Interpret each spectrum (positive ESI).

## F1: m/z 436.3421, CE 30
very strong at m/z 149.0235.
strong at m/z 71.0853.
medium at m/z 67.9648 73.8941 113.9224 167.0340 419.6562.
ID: Likely formula C26H42O4 ([M+NH4]+, ion C26H46NO4+). Class: Benzene and substituted derivatives. (p = 0.91). RT 6.9 min.
Candidates for C26H42O4 [M+NH4]+, with the chance of each: Dinonyl phthalate, CCCCCCCCCOC(=O)c1ccccc1C(=O)OCCCCCCCCC (11%); Octyl decyl phthalate, CCCCCCCCCCOC(=O)c1ccccc1C(=O)OCCCCCCCC (5%); 1-O-heptyl 2-O-undecyl benzene-1,2-dicarboxylate, CCCCCCCCCCCOC(=O)c1ccccc1C(=O)OCCCCCCC (4%); bis(2-ethylheptyl) benzene-1,2-dicarboxylate, CCCCCC(CC)COC(=O)c1ccccc1C(=O)OCC(CC)CCCCC (3%); none of these (77%)
Peak assignments: 71.0853 = C5H11+; 149.0235 = C8H5O3+; 167.0340 = C8H7O4+

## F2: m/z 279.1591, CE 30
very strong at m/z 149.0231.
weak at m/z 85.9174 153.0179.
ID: The ion is C16H23O4+. (p = 1.00). RT 6.9 min.
Candidates for C16H22O4 [M+H]+, with the chance of each: Dibutyl phthalate, CCCCOC(=O)c1ccccc1C(=O)OCCCC (26%); Diisobutyl phthalate, CC(C)COC(=O)c1ccccc1C(=O)OCC(C)C (4%); Octyl hydrogen phthalate, CCCCCCCCOC(=O)c1ccccc1C(=O)O (3%); none of these (67%)
Peak assignments: 149.0231 = C8H5O3+

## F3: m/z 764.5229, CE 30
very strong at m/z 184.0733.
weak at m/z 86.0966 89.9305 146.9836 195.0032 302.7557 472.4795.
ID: Best ion formula, uncertain: C43H75NO8P+. RT 6.9 min.
Peak assignments: 184.0733 = C5H15NO4P+

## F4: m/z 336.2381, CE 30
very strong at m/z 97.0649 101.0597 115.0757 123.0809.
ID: The ion is C16H34NO6+. (p = 0.97). RT 6.9 min.
Peak assignments: 97.0649 = C6H9O+; 101.0597 = C5H9O2+; 115.0757 = C6H11O2+; 123.0809 = C8H11O+

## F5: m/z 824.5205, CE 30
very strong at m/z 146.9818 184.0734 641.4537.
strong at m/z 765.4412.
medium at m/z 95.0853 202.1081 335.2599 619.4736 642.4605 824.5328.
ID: Likely formula C46H76NO8P ([M+Na]+, ion C46H76NNaO8P+). (p = 0.99). RT 6.9 min.
Peak assignments: 95.0853 = C7H11+; 146.9818 = C2H5NaO4P+; 642.4605 = C37H66NNaO4P+

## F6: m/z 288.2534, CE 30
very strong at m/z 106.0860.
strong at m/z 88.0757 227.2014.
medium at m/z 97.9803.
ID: Lauryl diethanolamide, CCCCCCCCCCCC(=O)N(CCO)CCO or a close isomer (C16H33NO3, [M+H]+). (p = 0.99). RT 6.9 min.
Candidates for C16H33NO3 [M+H]+, with the chance of each: Lauryl diethanolamide, CCCCCCCCCCCC(=O)N(CCO)CCO (16%); none of these (84%)
Peak assignments: 88.0757 = C4H10NO+; 106.0860 = C4H12NO2+

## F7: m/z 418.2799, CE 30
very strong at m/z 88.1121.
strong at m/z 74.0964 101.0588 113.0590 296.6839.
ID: The ion is C21H40NO7+. (p = 0.91). RT 6.9 min.
Peak assignments: 74.0964 = C4H12N+; 88.1121 = C5H14N+; 101.0588 = C5H9O2+; 113.0590 = C6H9O2+

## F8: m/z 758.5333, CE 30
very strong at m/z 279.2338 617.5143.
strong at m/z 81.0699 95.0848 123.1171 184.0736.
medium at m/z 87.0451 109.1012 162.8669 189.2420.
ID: The ion is C41H77NO9P+. (p = 0.98). RT 7.0 min.
Peak assignments: 81.0699 = C6H9+; 95.0848 = C7H11+; 109.1012 = C8H13+; 123.1171 = C9H15+; 184.0736 = C5H15NO4P+; 617.5143 = C39H69O5+

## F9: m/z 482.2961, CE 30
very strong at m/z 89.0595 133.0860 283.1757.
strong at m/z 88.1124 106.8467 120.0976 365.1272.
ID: The ion is C22H44NO10+. (p = 0.97). RT 7.0 min.
Peak assignments: 88.1124 = C5H14N+; 89.0595 = C4H9O2+; 133.0860 = C6H13O3+; 283.1757 = C12H27O7+

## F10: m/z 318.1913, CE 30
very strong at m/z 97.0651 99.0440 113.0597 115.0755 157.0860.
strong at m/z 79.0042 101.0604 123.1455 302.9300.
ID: The ion is C15H28NO6+. (p = 0.99). RT 7.0 min.
Peak assignments: 97.0651 = C6H9O+; 99.0440 = C5H7O2+; 101.0604 = C5H9O2+; 113.0597 = C6H9O2+; 115.0755 = C6H11O2+; 157.0860 = C8H13O3+

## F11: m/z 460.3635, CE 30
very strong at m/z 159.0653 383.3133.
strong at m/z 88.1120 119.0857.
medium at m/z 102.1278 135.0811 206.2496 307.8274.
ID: The ion is C25H50NO6+. Class: Glycerolipids. (p = 0.99). RT 7.0 min.
Peak assignments: 119.0857 = C9H11+; 135.0811 = C9H11O+; 159.0653 = C7H11O4+

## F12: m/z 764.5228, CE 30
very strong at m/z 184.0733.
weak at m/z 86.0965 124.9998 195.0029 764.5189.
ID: Best ion formula, uncertain: C43H75NO8P+. RT 7.0 min.
Peak assignments: 184.0733 = C5H15NO4P+; 764.5189 = C43H75NO8P+ precursor

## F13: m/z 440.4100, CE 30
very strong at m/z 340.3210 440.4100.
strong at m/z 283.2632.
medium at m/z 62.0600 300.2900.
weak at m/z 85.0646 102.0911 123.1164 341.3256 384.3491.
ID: Likely formula C27H53NO3 ([M+H]+, ion C27H54NO3+). (p = 0.97). RT 7.0 min.
Candidates for C27H53NO3 [M+H]+, with the chance of each: CCCCCCCCCCCCCCCC(=O)OCCN1C(C)(C)CC(O)CC1(C)C (in silico) (20%); none of these (80%)
Peak assignments: 62.0600 = C2H8NO+; 102.0911 = C5H12NO+; 283.2632 = C18H35O2+; 300.2900 = C18H38NO2+; 340.3210 = C21H42NO2+; 440.4100 = C27H54NO3+ precursor

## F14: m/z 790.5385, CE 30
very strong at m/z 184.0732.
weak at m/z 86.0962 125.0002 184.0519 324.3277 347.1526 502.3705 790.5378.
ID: The ion is C45H77NO8P+. (p = 1.00). RT 7.0 min.
Peak assignments: 184.0732 = C5H15NO4P+; 790.5378 = C45H77NO8P+ precursor

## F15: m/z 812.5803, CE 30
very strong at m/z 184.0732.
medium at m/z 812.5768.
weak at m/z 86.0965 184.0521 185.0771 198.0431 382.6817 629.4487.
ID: Best ion formula, uncertain: C45H83NO9P+. RT 7.0 min.
Peak assignments: 184.0732 = C5H15NO4P+; 812.5768 = C45H83NO9P+ precursor

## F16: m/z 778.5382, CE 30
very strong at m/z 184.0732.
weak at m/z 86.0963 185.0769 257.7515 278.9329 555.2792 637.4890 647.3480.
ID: [M+H]+ of PC 36:6, C44H76NO8P (rule-based lipid annotation). RT 7.0 min.
Peak assignments: 184.0732 = C5H15NO4P+

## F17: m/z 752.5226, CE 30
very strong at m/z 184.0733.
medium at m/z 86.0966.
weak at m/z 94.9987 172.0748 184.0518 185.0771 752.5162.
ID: PC 34:5, C42H74NO8P, [M+H]+; phosphatidylcholine by its class-specific fragments. RT 7.1 min.
Peak assignments: 86.0966 = C5H12N+; 184.0733 = C5H15NO4P+; 752.5162 = C42H75NO8P+ precursor

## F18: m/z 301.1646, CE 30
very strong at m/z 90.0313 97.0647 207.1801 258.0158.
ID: The ion is C15H25O6+. Another ion of the same compound would help confirm this. (p = 0.92). RT 7.1 min.
Peak assignments: 97.0647 = C6H9O+

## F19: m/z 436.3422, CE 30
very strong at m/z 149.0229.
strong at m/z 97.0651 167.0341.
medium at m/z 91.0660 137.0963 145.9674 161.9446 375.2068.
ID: The ion is C26H46NO4+. (p = 0.95). RT 7.1 min.
Candidates for C26H42O4 [M+NH4]+, with the chance of each: Dinonyl phthalate, CCCCCCCCCOC(=O)c1ccccc1C(=O)OCCCCCCCCC (9%); bis(2-ethylheptyl) benzene-1,2-dicarboxylate, CCCCCC(CC)COC(=O)c1ccccc1C(=O)OCC(CC)CCCCC (4%); 2-octadecoxycarbonylbenzoic acid, CCCCCCCCCCCCCCCCCCOC(=O)c1ccccc1C(=O)O (4%); none of these (83%)
Peak assignments: 97.0651 = C6H9O+; 137.0963 = C9H13O+; 149.0229 = C8H5O3+; 167.0341 = C8H7O4+

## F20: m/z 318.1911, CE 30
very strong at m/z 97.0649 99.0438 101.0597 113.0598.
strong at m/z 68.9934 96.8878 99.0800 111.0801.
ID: The ion is C15H28NO6+. (p = 0.95). RT 7.1 min.
Candidates for C15H24O6 [M+NH4]+, with the chance of each: C=CCOC1C(C2COC(C)(C)O2)OC2OC(C)(C)OC21 (23%); C=C1COC(C)(C)OC1C1OC2OC(C)(C)OC2C1OC (5%); none of these (72%)
Peak assignments: 97.0649 = C6H9O+; 99.0438 = C5H7O2+; 99.0800 = C6H11O+; 101.0597 = C5H9O2+; 111.0801 = C7H11O+; 113.0598 = C6H9O2+

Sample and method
Organism: Caenorhabditis elegans
Mass spectrometer: Thermo Orbitrap ID-X Tribrid
Genotype: osm-8(dr170) mutant
Method: positive mode lipidomics, C18
Material: whole worms (day 1 adults)
Medium: NGM plates with OP50, 51 mM NaCl
Time: day 1 adult
Sample: sample source: C.Elegans tissue
Title: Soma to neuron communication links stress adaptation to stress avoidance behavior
